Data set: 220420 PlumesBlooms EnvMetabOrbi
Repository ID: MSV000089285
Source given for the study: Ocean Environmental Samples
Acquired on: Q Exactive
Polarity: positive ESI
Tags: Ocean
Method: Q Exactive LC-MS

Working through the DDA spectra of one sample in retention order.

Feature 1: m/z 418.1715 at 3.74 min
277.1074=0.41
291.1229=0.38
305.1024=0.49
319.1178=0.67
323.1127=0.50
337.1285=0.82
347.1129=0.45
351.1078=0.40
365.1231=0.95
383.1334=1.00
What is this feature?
Likely formula C18H24O10 ([M+NH4]+, ion C18H28NO10+).
Fragment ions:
  277.1074 C15H17O5+ (loss of C3H11NO5)
  291.1229 C16H19O5+ (loss of C2H9NO5)
  305.1024 C16H17O6+ (loss of C2H11NO4)
  319.1178 C17H19O6+ (loss of CH9NO4)
  323.1127 C16H19O7+ (loss of C2H9NO3)
  337.1285 C17H21O7+ (loss of CH7NO3)
  347.1129 C18H19O7+ (loss of H9NO3)
  351.1078 C17H19O8+ (loss of CH9NO2)
  365.1231 C18H21O8+ (loss of 2 H2O + NH3)
  383.1334 C18H23O9+ (loss of H2O + NH3)

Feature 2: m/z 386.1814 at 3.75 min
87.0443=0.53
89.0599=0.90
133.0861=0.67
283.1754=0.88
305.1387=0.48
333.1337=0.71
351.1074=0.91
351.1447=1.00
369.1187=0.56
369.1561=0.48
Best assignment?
Likely formula C18H24O8 ([M+NH4]+, ion C18H28NO8+).
Fragment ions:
  87.0443 C4H7O2+
  89.0599 C4H9O2+
  133.0861 C6H13O3+
  305.1387 C17H21O5+ (loss of CH7NO3)
  333.1337 C18H21O6+ (loss of 2 H2O + NH3)
  351.1447 C18H23O7+ (loss of H2O + NH3)
  369.1561 C18H25O8+ (loss of NH3)

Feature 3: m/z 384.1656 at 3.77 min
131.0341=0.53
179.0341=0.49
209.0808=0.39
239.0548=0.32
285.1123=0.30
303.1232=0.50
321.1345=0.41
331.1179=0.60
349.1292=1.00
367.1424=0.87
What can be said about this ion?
Likely formula C18H22O8 ([M+NH4]+, ion C18H26NO8+).
Fragment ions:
  131.0341 C5H7O4+
  179.0341 C9H7O4+
  209.0808 C11H13O4+ (loss of C7H13NO4)
  239.0548 C11H11O6+ (loss of C7H15NO2)
  285.1123 C17H17O4+ (loss of CH9NO4)
  303.1232 C17H19O5+ (loss of CH7NO3)
  321.1345 C17H21O6+ (loss of CH5NO2)
  331.1179 C18H19O6+ (loss of 2 H2O + NH3)
  349.1292 C18H21O7+ (loss of H2O + NH3)

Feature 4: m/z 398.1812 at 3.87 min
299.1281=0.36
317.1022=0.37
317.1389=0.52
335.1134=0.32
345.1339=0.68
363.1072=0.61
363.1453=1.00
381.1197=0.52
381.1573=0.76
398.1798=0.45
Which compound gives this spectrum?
Likely formula C19H24O8 ([M+NH4]+, ion C19H28NO8+).
Fragment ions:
  299.1281 C18H19O4+ (loss of CH9NO4)
  317.1022 C17H17O6+ (loss of C2H11NO2)
  317.1389 C18H21O5+ (loss of CH7NO3)
  335.1134 C17H19O7+ (loss of C2H9NO)
  345.1339 C19H21O6+ (loss of 2 H2O + NH3)
  363.1453 C19H23O7+ (loss of H2O + NH3)
  398.1798 C19H28NO8+ precursor

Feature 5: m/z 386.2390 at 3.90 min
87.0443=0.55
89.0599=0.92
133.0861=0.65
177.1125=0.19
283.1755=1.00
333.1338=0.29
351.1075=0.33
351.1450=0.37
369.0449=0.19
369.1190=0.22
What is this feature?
Likely formula C16H32O9 ([M+NH4]+, ion C16H36NO9+).
Fragment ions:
  87.0443 C4H7O2+
  89.0599 C4H9O2+
  133.0861 C6H13O3+
  177.1125 C8H17O4+
  283.1755 C12H27O7+ (loss of C4H9NO2)

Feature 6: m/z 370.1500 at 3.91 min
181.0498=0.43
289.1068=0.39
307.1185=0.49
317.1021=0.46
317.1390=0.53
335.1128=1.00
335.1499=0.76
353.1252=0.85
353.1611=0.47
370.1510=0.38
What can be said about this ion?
Ion formula C17H24NO8+; adduct and structure open.
Fragment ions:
  181.0498 C9H9O4+ (loss of C8H15NO4)
  289.1068 C16H17O5+ (loss of CH7NO3)
  307.1185 C16H19O6+ (loss of CH5NO2)
  317.1021 C17H17O6+ (loss of 2 H2O + NH3)
  335.1128 C17H19O7+ (loss of H2O + NH3)
  370.1510 C17H24NO8+ precursor

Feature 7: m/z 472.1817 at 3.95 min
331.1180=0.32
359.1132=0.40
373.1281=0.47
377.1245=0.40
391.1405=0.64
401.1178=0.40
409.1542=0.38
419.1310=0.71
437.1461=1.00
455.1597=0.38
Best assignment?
Likely formula C21H26O11 ([M+NH4]+, ion C21H30NO11+).
Fragment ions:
  331.1180 C18H19O6+ (loss of C3H11NO5)
  359.1132 C19H19O7+ (loss of C2H11NO4)
  373.1281 C20H21O7+ (loss of CH9NO4)
  377.1245 C19H21O8+ (loss of C2H9NO3)
  391.1405 C20H23O8+ (loss of CH7NO3)
  437.1461 C21H25O10+ (loss of H2O + NH3)

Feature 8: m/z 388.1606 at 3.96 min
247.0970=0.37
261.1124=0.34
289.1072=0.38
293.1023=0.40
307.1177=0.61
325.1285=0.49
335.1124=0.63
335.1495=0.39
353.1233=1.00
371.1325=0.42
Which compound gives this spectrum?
Likely formula C17H22O9 ([M+NH4]+, ion C17H26NO9+).
Fragment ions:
  247.0970 C14H15O4+ (loss of C3H11NO5)
  261.1124 C15H17O4+ (loss of C2H9NO5)
  289.1072 C16H17O5+ (loss of CH9NO4)
  293.1023 C15H17O6+ (loss of C2H9NO3)
  307.1177 C16H19O6+ (loss of CH7NO3)
  325.1285 C16H21O7+ (loss of CH5NO2)
  335.1124 C17H19O7+ (loss of 2 H2O + NH3)
  353.1233 C17H21O8+ (loss of H2O + NH3)

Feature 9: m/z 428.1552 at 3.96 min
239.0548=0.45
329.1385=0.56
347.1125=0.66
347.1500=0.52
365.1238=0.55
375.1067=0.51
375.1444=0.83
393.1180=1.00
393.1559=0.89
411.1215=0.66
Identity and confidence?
Likely formula C19H22O10 ([M+NH4]+, ion C19H26NO10+).
Fragment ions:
  239.0548 C11H11O6+ (loss of C8H15NO4)
  347.1125 C18H19O7+ (loss of CH7NO3)
  365.1238 C18H21O8+ (loss of CH5NO2)
  375.1067 C19H19O8+ (loss of 2 H2O + NH3)
  393.1180 C19H21O9+ (loss of H2O + NH3)

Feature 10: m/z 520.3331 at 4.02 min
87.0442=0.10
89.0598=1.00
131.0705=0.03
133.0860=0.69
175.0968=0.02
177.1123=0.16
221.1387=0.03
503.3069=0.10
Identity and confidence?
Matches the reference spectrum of undecaethylene glycol. Formula C22H46O12, ion [M+NH4]+, structure OCCOCCOCCOCCOCCOCCOCCOCCOCCOCCOCCO.
Fragment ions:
  87.0442 C4H7O2+
  89.0598 C4H9O2+ (piece *CCOCCO)
  131.0705 C6H11O3+
  133.0860 C6H13O3+ (piece *CCOCCOCCO)
  175.0968 C8H15O4+
  177.1123 C8H17O4+ (piece *CCOCCOCCOCCO)
  221.1387 C10H21O5+ (piece *CCOCCOCCOCCOCCO)
  503.3069 C22H47O12+ (loss of NH3)

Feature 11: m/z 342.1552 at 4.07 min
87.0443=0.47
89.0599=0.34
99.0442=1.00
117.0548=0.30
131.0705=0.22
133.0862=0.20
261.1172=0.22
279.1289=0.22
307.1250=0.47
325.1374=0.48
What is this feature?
Likely formula C16H20O7 ([M+NH4]+, ion C16H24NO7+).
Fragment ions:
  87.0443 C4H7O2+
  89.0599 C4H9O2+
  99.0442 C5H7O2+
  117.0548 C5H9O3+
  131.0705 C6H11O3+
  133.0862 C6H13O3+

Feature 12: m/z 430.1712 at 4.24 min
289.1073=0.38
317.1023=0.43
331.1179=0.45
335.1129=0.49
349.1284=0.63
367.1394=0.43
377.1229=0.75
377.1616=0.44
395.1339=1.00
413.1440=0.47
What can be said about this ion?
Likely formula C19H24O10 ([M+NH4]+, ion C19H28NO10+).
Fragment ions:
  289.1073 C16H17O5+ (loss of C3H11NO5)
  317.1023 C17H17O6+ (loss of C2H11NO4)
  331.1179 C18H19O6+ (loss of CH9NO4)
  335.1129 C17H19O7+ (loss of C2H9NO3)
  349.1284 C18H21O7+ (loss of CH7NO3)
  367.1394 C18H23O8+ (loss of CH5NO2)
  377.1229 C19H21O8+ (loss of 2 H2O + NH3)
  395.1339 C19H23O9+ (loss of H2O + NH3)
  413.1440 C19H25O10+ (loss of NH3)

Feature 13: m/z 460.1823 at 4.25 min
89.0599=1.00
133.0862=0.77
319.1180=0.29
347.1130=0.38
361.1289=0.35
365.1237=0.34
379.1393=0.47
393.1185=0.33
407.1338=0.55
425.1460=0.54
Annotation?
Likely formula C20H26O11 ([M+NH4]+, ion C20H30NO11+).
Fragment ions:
  89.0599 C4H9O2+
  133.0862 C6H13O3+
  319.1180 C17H19O6+ (loss of C3H11NO5)
  347.1130 C18H19O7+ (loss of C2H11NO4)
  361.1289 C19H21O7+ (loss of CH9NO4)
  365.1237 C18H21O8+ (loss of C2H9NO3)
  379.1393 C19H23O8+ (loss of CH7NO3)
  393.1185 C19H21O9+ (loss of CH9NO2)
  407.1338 C20H23O9+ (loss of 2 H2O + NH3)
  425.1460 C20H25O10+ (loss of H2O + NH3)

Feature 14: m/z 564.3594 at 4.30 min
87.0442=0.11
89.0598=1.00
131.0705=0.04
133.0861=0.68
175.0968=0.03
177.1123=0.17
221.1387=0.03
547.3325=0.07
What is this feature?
dodecaethylene glycol, C24H50O13, [M+NH4]+, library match (level 2). SMILES OCCOCCOCCOCCOCCOCCOCCOCCOCCOCCOCCOCCO.
Fragment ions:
  87.0442 C4H7O2+
  89.0598 C4H9O2+ (piece *CCOCCO)
  131.0705 C6H11O3+
  133.0861 C6H13O3+ (piece *CCOCCOCCO)
  175.0968 C8H15O4+
  177.1123 C8H17O4+ (piece *CCOCCOCCOCCO)
  221.1387 C10H21O5+ (piece *CCOCCOCCOCCOCCO)
  547.3325 C24H51O13+ (loss of NH3)

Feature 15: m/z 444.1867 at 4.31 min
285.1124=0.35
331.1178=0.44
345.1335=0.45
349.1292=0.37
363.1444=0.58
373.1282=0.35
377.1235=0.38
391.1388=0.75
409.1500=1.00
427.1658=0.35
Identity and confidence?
Likely formula C20H26O10 ([M+NH4]+, ion C20H30NO10+).
Fragment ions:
  285.1124 C17H17O4+ (loss of C3H13NO6)
  331.1178 C18H19O6+ (loss of C2H11NO4)
  345.1335 C19H21O6+ (loss of CH9NO4)
  349.1292 C18H21O7+ (loss of C2H9NO3)
  363.1444 C19H23O7+ (loss of CH7NO3)
  373.1282 C20H21O7+ (loss of H9NO3)
  377.1235 C19H21O8+ (loss of CH9NO2)
  391.1388 C20H23O8+ (loss of 2 H2O + NH3)
  409.1500 C20H25O9+ (loss of H2O + NH3)

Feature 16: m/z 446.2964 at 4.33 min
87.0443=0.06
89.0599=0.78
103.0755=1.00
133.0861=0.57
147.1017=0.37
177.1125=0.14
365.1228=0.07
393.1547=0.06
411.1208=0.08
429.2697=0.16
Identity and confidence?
Likely formula C19H40O10 ([M+NH4]+, ion C19H44NO10+).
Fragment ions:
  87.0443 C4H7O2+
  89.0599 C4H9O2+
  103.0755 C5H11O2+
  133.0861 C6H13O3+
  147.1017 C7H15O3+
  177.1125 C8H17O4+
  429.2697 C19H41O10+ (loss of NH3)
Chance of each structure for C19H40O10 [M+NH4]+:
  nonaethylene glycol monomethyl ether, COCCOCCOCCOCCOCCOCCOCCOCCOCCO (25%)
  other (75%)

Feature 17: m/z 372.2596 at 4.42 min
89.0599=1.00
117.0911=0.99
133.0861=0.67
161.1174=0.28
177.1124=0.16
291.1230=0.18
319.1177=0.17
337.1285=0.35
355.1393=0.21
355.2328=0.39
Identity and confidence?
Likely formula C16H34O8 ([M+NH4]+, ion C16H38NO8+). Likely class: Organooxygen compounds.
Fragment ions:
  89.0599 C4H9O2+
  117.0911 C6H13O2+
  133.0861 C6H13O3+
  161.1174 C8H17O3+
  177.1124 C8H17O4+ (loss of C8H21NO4)
  355.2328 C16H35O8+ (loss of NH3)
Chance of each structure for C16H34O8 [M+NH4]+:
  CCOCCOCCOCCOCCOCCOCCOCCO (44%)
  other (56%)

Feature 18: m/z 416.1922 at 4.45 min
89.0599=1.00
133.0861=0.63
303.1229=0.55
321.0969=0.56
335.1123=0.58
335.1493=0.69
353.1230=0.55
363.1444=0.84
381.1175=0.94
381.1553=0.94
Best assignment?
Likely formula C19H26O9 ([M+NH4]+, ion C19H30NO9+).
Fragment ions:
  89.0599 C4H9O2+
  133.0861 C6H13O3+
  303.1229 C17H19O5+ (loss of C2H11NO4)
  321.0969 C16H17O7+ (loss of C3H13NO2)
  335.1123 C17H19O7+ (loss of C2H11NO2)
  335.1493 C18H23O6+ (loss of CH7NO3)
  353.1230 C17H21O8+ (loss of C2H9NO)
  363.1444 C19H23O7+ (loss of 2 H2O + NH3)
  381.1553 C19H25O8+ (loss of H2O + NH3)

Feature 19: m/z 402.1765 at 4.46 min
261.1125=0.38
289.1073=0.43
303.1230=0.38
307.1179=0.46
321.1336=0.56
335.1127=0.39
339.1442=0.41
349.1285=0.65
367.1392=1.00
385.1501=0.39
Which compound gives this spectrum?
Likely formula C18H24O9 ([M+NH4]+, ion C18H28NO9+).
Fragment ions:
  261.1125 C15H17O4+ (loss of C3H11NO5)
  289.1073 C16H17O5+ (loss of C2H11NO4)
  303.1230 C17H19O5+ (loss of CH9NO4)
  307.1179 C16H19O6+ (loss of C2H9NO3)
  321.1336 C17H21O6+ (loss of CH7NO3)
  335.1127 C17H19O7+ (loss of CH9NO2)
  339.1442 C17H23O7+ (loss of CH5NO2)
  349.1285 C18H21O7+ (loss of 2 H2O + NH3)
  367.1392 C18H23O8+ (loss of H2O + NH3)
  385.1501 C18H25O9+ (loss of NH3)

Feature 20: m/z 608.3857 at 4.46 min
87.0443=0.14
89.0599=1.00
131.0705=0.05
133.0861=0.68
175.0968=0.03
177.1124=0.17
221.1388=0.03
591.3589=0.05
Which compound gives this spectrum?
Formula C26H54O14, ion [M+NH4]+. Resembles HO-PEG13-OH (OCCOCCOCCOCCOCCOCCOCCOCCOCCOCCOCCOCCOCCO) but not peak for peak; possibly an isomer.
Fragment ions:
  87.0443 C4H7O2+
  89.0599 C4H9O2+
  133.0861 C6H13O3+
  177.1124 C8H17O4+
  221.1388 C10H21O5+

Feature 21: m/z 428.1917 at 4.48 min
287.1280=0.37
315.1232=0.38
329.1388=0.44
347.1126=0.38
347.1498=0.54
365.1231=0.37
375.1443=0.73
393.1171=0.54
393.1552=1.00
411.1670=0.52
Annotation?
Likely formula C20H26O9 ([M+NH4]+, ion C20H30NO9+).
Fragment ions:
  287.1280 C17H19O4+ (loss of C3H11NO5)
  315.1232 C18H19O5+ (loss of C2H11NO4)
  329.1388 C19H21O5+ (loss of CH9NO4)
  347.1126 C18H19O7+ (loss of C2H11NO2)
  347.1498 C19H23O6+ (loss of CH7NO3)
  365.1231 C18H21O8+ (loss of C2H9NO)
  375.1443 C20H23O7+ (loss of 2 H2O + NH3)
  393.1552 C20H25O8+ (loss of H2O + NH3)
  411.1670 C20H27O9+ (loss of NH3)

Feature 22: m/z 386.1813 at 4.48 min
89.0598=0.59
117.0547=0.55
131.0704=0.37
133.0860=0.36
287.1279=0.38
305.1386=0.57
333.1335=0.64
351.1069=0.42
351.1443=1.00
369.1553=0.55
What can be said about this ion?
Likely formula C18H24O8 ([M+NH4]+, ion C18H28NO8+).
Fragment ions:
  89.0598 C4H9O2+
  117.0547 C5H9O3+
  131.0704 C6H11O3+
  133.0860 C6H13O3+
  287.1279 C17H19O4+ (loss of CH9NO4)
  305.1386 C17H21O5+ (loss of CH7NO3)
  333.1335 C18H21O6+ (loss of 2 H2O + NH3)
  351.1443 C18H23O7+ (loss of H2O + NH3)
  369.1553 C18H25O8+ (loss of NH3)

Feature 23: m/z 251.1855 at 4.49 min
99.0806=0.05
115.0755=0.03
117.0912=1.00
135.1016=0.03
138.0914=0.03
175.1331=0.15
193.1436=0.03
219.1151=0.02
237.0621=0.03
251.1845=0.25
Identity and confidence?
Likely formula C12H26O5 ([M+H]+, ion C12H27O5+).
Fragment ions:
  99.0806 C6H11O+ (loss of C6H16O4)
  117.0912 C6H13O2+ (loss of C6H14O3)
  175.1331 C9H19O3+ (loss of C3H8O2)
  251.1845 C12H27O5+ precursor
Chance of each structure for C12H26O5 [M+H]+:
  CC(O)COCC(C)OC(C)COCC(C)O (29%)
  Tetrapropylene glycol, CC(O)COC(C)COC(C)COC(C)CO (18%)
  CC(O)COC(C)COCC(C)OCC(C)O (17%)
  1-[2-[2-(2-hydroxypropoxy)propoxy]propoxy]propan-2-ol, CC(O)COCC(C)OCC(C)OCC(C)O (9%)
  3-[3-[3-(3-hydroxypropoxy)propoxy]propoxy]propan-1-ol, OCCCOCCCOCCCOCCCO (9%)
  other (18%)

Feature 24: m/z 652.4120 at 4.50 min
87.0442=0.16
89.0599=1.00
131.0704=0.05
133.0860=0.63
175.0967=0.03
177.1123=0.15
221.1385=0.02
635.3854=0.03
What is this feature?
Tentative: HO-PEG14-OH (C28H58O15, [M+NH4]+), OCCOCCOCCOCCOCCOCCOCCOCCOCCOCCOCCOCCOCCOCCO, or a close isomer.
Fragment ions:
  87.0442 C4H7O2+
  89.0599 C4H9O2+
  131.0704 C6H11O3+
  133.0860 C6H13O3+
  175.0967 C8H15O4+
  177.1123 C8H17O4+
  221.1385 C10H21O5+
  635.3854 C28H59O15+ (loss of NH3)

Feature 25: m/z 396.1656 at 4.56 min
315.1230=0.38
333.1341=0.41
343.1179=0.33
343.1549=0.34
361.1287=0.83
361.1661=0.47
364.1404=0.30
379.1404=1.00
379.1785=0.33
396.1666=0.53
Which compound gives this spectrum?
Ion formula C19H26NO8+; adduct and structure open.
Fragment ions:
  315.1230 C18H19O5+ (loss of CH7NO3)
  333.1341 C18H21O6+ (loss of CH5NO2)
  343.1179 C19H19O6+ (loss of 2 H2O + NH3)
  361.1287 C19H21O7+ (loss of H2O + NH3)
  364.1404 C18H22NO7+ (loss of CH4O)
  379.1404 C19H23O8+ (loss of NH3)
  396.1666 C19H26NO8+ precursor

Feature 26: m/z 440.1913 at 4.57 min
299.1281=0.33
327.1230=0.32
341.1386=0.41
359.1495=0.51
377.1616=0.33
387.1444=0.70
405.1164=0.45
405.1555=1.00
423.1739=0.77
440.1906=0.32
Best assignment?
Likely formula C21H26O9 ([M+NH4]+, ion C21H30NO9+).
Fragment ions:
  299.1281 C18H19O4+ (loss of C3H11NO5)
  327.1230 C19H19O5+ (loss of C2H11NO4)
  341.1386 C20H21O5+ (loss of CH9NO4)
  359.1495 C20H23O6+ (loss of CH7NO3)
  387.1444 C21H23O7+ (loss of 2 H2O + NH3)
  405.1555 C21H25O8+ (loss of H2O + NH3)
  440.1906 C21H30NO9+ precursor

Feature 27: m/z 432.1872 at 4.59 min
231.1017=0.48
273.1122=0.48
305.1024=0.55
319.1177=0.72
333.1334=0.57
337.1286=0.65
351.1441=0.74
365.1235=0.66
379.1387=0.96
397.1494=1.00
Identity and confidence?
Likely formula C19H26O10 ([M+NH4]+, ion C19H30NO10+).
Fragment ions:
  231.1017 C14H15O3+
  273.1122 C16H17O4+ (loss of C3H13NO6)
  305.1024 C16H17O6+ (loss of C3H13NO4)
  319.1177 C17H19O6+ (loss of C2H11NO4)
  333.1334 C18H21O6+ (loss of CH9NO4)
  337.1286 C17H21O7+ (loss of C2H9NO3)
  351.1441 C18H23O7+ (loss of CH7NO3)
  365.1235 C18H21O8+ (loss of CH9NO2)
  379.1387 C19H23O8+ (loss of 2 H2O + NH3)
  397.1494 C19H25O9+ (loss of H2O + NH3)

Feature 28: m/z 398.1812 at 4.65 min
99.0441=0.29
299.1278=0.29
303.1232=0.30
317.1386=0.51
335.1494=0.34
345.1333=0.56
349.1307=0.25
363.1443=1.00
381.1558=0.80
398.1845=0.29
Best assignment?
Likely formula C19H24O8 ([M+NH4]+, ion C19H28NO8+).
Fragment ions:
  99.0441 C5H7O2+
  299.1278 C18H19O4+ (loss of CH9NO4)
  303.1232 C17H19O5+ (loss of C2H9NO3)
  317.1386 C18H21O5+ (loss of CH7NO3)
  335.1494 C18H23O6+ (loss of CH5NO2)
  345.1333 C19H21O6+ (loss of 2 H2O + NH3)
  363.1443 C19H23O7+ (loss of H2O + NH3)
  381.1558 C19H25O8+ (loss of NH3)
  398.1845 C19H28NO8+ precursor

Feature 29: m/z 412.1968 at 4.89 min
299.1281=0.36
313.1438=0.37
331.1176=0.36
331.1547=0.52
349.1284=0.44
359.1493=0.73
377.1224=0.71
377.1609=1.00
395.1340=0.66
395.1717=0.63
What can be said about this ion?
Likely formula C20H26O8 ([M+NH4]+, ion C20H30NO8+).
Fragment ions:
  299.1281 C18H19O4+ (loss of C2H11NO4)
  313.1438 C19H21O4+ (loss of CH9NO4)
  331.1176 C18H19O6+ (loss of C2H11NO2)
  331.1547 C19H23O5+ (loss of CH7NO3)
  349.1284 C18H21O7+ (loss of C2H9NO)
  359.1493 C20H23O6+ (loss of 2 H2O + NH3)
  377.1609 C20H25O7+ (loss of H2O + NH3)
  395.1717 C20H27O8+ (loss of NH3)

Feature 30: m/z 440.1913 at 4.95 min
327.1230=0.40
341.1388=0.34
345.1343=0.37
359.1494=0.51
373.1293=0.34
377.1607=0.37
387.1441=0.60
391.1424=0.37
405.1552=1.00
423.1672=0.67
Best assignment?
Likely formula C21H26O9 ([M+NH4]+, ion C21H30NO9+).
Fragment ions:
  327.1230 C19H19O5+ (loss of C2H11NO4)
  341.1388 C20H21O5+ (loss of CH9NO4)
  345.1343 C19H21O6+ (loss of C2H9NO3)
  359.1494 C20H23O6+ (loss of CH7NO3)
  373.1293 C20H21O7+ (loss of CH9NO2)
  377.1607 C20H25O7+ (loss of CH5NO2)
  387.1441 C21H23O7+ (loss of 2 H2O + NH3)
  405.1552 C21H25O8+ (loss of H2O + NH3)
